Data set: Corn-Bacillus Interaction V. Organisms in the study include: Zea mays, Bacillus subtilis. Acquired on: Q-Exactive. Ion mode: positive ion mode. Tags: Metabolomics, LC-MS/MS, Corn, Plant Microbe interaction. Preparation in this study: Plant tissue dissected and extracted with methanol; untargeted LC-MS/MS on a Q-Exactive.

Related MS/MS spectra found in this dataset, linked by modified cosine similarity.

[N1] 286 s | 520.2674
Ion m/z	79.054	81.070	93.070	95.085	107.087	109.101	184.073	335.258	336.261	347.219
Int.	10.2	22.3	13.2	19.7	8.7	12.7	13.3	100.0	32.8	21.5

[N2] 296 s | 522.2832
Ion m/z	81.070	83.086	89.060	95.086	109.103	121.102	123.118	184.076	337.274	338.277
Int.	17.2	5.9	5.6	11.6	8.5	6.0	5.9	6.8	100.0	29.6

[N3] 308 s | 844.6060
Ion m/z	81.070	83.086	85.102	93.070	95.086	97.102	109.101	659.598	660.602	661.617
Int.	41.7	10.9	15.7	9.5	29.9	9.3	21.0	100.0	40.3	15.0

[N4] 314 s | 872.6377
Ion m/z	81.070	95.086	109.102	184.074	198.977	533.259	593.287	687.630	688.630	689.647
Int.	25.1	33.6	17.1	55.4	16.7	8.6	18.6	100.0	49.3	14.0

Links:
N4 - N3: 28.032 (+C2H4)
N3 - N2: 322.323 (+C22H42O)
N2 - N1: 2.016 (+H2)

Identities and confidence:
N4: Fragments: 689.647 C45H85O4+, 687.630 C45H83O4+, 95.086 C7H11+, 81.070 C6H9+. Level 3: PS 42:2 | C48H90NO10P | [M+H]+.
N3: phosphatidylserine; PS 40:2; C46H86NO10P; [M+H]+.
N2: Composition C24H45NO9P+; not identified further. Class: Glycerophospholipids.
N1: Ion C24H43NO9P+, likely [M+H]+ of C24H42NO9P; structure open. Class: Glycerophospholipids.
